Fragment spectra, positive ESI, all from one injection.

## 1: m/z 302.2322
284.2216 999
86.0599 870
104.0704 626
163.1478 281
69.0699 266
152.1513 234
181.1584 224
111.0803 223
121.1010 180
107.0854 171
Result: Ion C16H32NO4+, likely [M+H]+ of C16H31NO4; structure open. Class: Carboxylic acids and derivatives. Retention 246 s.
Annotated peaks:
  69.0699 = C5H9+
  86.0599 = C4H8NO+
  104.0704 = C4H10NO2+
  107.0854 = C8H11+
  111.0803 = C7H11O+
  121.1010 = C9H13+
  163.1478 = C12H19+
  181.1584 = C12H21O+
  284.2216 = C16H30NO3+ (loss of H2O)

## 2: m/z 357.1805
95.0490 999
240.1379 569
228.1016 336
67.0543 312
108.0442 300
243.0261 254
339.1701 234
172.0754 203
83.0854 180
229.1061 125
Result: Ion formula probably C20H25N2O4+. Retention 247 s.
Annotated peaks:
  67.0543 = C5H7+
  83.0854 = C6H11+
  95.0490 = C6H7O+
  108.0442 = C6H6NO+
  172.0754 = C11H10NO+
  228.1016 = C14H14NO2+
  240.1379 = C16H18NO+
  339.1701 = C20H23N2O3+ (loss of H2O)

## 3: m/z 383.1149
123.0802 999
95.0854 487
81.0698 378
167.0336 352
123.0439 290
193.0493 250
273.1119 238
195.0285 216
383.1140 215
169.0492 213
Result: Level 3: related to the [M+H]+ ion of Sumalarin C, CC1CCCC(SCC(O)C(=O)O)CC(=O)c2c(O)cc(O)cc2CC(=O)O1, with -CH2O (-30.0106 Da). So [M+H]+ of C18H22O7S. The formula is firmer than the structure. Retention 247 s.
Annotated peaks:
  81.0698 = C6H9+
  95.0854 = C7H11+
  123.0439 = C7H7O2+
  123.0802 = C8H11O+
  167.0336 = C8H7O4+
  169.0492 = C8H9O4+
  193.0493 = C10H9O4+
  195.0285 = C9H7O5+
  273.1119 = C16H17O4+
  383.1140 = precursor

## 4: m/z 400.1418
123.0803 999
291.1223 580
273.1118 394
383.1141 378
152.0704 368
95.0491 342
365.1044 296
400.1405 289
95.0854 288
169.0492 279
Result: Composition C18H26NO7S+; not identified further. Retention 248 s.
Annotated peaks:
  95.0491 = C6H7O+
  95.0854 = C7H11+
  123.0803 = C8H11O+
  152.0704 = C8H10NO2+
  169.0492 = C8H9O4+
  273.1118 = C16H17O4+
  291.1223 = C16H19O5+
  365.1044 = C18H21O6S+ (loss of H2O + NH3)
  383.1141 = C18H23O7S+ (loss of NH3)
  400.1405 = precursor

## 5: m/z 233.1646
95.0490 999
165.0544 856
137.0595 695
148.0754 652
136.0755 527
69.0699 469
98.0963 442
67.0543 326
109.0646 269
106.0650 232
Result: Ion C14H21N2O+, likely [M+H]+ of C14H20N2O; structure open. Retention 248 s.
Annotated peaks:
  67.0543 = C5H7+
  69.0699 = C5H9+
  95.0490 = C6H7O+
  98.0963 = C6H12N+
  106.0650 = C7H8N+
  109.0646 = C7H9O+
  136.0755 = C8H10NO+ (loss of C6H11N)
  148.0754 = C9H10NO+ (loss of C5H11N)

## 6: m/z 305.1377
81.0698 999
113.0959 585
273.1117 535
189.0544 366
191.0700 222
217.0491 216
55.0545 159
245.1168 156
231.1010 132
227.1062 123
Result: Composition C17H21O5+; not identified further. Retention 248 s.
Annotated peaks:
  55.0545 = C4H7+
  81.0698 = C6H9+
  113.0959 = C7H13O+
  189.0544 = C11H9O3+
  191.0700 = C11H11O3+
  217.0491 = C12H9O4+ (loss of C5H12O)
  227.1062 = C15H15O2+ (loss of C2H6O3)
  231.1010 = C14H15O3+ (loss of C3H6O2)
  245.1168 = C15H17O3+ (loss of C2H4O2)
  273.1117 = C16H17O4+ (loss of CH4O)

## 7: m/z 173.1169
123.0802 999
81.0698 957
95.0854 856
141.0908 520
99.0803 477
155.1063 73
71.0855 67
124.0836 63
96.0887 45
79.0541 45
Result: Composition C9H17O3+; not identified further. Retention 248 s.
Annotated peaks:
  71.0855 = C5H11+
  79.0541 = C6H7+ (loss of C3H10O3)
  81.0698 = C6H9+ (loss of C3H8O3)
  95.0854 = C7H11+ (loss of C2H6O3)
  99.0803 = C6H11O+ (loss of C3H6O2)
  123.0802 = C8H11O+ (loss of CH6O2)
  141.0908 = C8H13O2+ (loss of CH4O)
  155.1063 = C9H15O2+ (loss of H2O)

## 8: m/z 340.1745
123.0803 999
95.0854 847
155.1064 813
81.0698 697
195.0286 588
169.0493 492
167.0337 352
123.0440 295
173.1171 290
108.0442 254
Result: Composition C17H26NO6+; not identified further. Retention 248 s.
Annotated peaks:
  81.0698 = C6H9+
  95.0854 = C7H11+
  123.0440 = C7H7O2+
  123.0803 = C8H11O+
  155.1064 = C9H15O2+
  167.0337 = C8H7O4+
  169.0493 = C8H9O4+
  173.1171 = C9H17O3+
  195.0286 = C9H7O5+

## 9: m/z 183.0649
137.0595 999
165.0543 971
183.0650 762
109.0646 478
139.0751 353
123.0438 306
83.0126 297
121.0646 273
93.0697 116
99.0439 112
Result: Composition C9H11O4+; not identified further. Retention 248 s.
Annotated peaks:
  83.0126 = C4H3O2+
  93.0697 = C7H9+ (loss of C2H2O4)
  99.0439 = C5H7O2+ (loss of C4H4O2)
  109.0646 = C7H9O+ (loss of C2H2O3)
  121.0646 = C8H9O+ (loss of CH2O3)
  123.0438 = C7H7O2+ (loss of C2H4O2)
  137.0595 = C8H9O2+ (loss of CH2O2)
  139.0751 = C8H11O2+ (loss of CO2)
  165.0543 = C9H9O3+ (loss of H2O)
  183.0650 = precursor

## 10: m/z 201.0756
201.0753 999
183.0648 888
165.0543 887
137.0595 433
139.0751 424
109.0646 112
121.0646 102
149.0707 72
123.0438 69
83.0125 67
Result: Composition C9H13O5+; not identified further. Retention 249 s.
Annotated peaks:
  83.0125 = C4H3O2+
  109.0646 = C7H9O+ (loss of C2H4O4)
  121.0646 = C8H9O+ (loss of CH4O4)
  123.0438 = C7H7O2+ (loss of C2H6O3)
  137.0595 = C8H9O2+ (loss of CH2O2 + H2O)
  139.0751 = C8H11O2+ (loss of CH2O3)
  165.0543 = C9H9O3+ (loss of 2 H2O)
  183.0648 = C9H11O4+ (loss of H2O)
  201.0753 = precursor

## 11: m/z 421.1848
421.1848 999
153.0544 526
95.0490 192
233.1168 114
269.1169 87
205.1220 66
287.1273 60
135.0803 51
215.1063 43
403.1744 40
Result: Ion C22H29O8+, likely [M+H]+ of C22H28O8; structure open. Retention 249 s.
Annotated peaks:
  95.0490 = C6H7O+
  135.0803 = C9H11O+
  153.0544 = C8H9O3+
  205.1220 = C13H17O2+
  215.1063 = C14H15O2+
  233.1168 = C14H17O3+
  269.1169 = C17H17O3+
  287.1273 = C17H19O4+
  403.1744 = C22H27O7+ (loss of H2O)
  421.1848 = precursor
Chance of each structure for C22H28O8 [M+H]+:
  Emerone A, Cc1oc(=O)c2c(c1C)OC1(C)C(O)C(=O)C3(O)C(C)(C)C(=O)CC3(O)C(C)C1C2 (0.07)
  Aspertetranone C, Cc1oc(=O)c2c(c1C)OC1(C)C(C2)C(C)C2(O)CC(=O)C(C)(C)C(=O)C2(O)C1O (0.07)
  something else (0.86)

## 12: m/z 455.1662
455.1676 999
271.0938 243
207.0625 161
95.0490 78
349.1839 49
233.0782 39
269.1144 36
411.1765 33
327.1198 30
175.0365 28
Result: Ion C23H28NaO8+, likely [M+Na]+ of C23H28O8; structure open. Retention 250 s.
Annotated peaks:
  95.0490 = C6H7O+
  175.0365 = C8H8NaO3+
  207.0625 = C9H12NaO4+
  233.0782 = C11H14NaO4+
  269.1144 = C15H18NaO3+
  271.0938 = C14H16NaO4+
  327.1198 = C17H20NaO5+
  411.1765 = C22H28NaO6+ (loss of CO2)
  455.1676 = precursor

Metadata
Organism listed for the study: Alternaria
Mass spectrometer: Q Exactive
Study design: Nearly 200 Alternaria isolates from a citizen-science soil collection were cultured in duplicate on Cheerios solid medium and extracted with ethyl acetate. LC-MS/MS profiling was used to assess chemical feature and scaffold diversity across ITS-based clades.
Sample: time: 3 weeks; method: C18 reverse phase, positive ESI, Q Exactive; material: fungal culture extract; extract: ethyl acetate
Dataset: Chemical and Genetic Fungal Diversity
MassIVE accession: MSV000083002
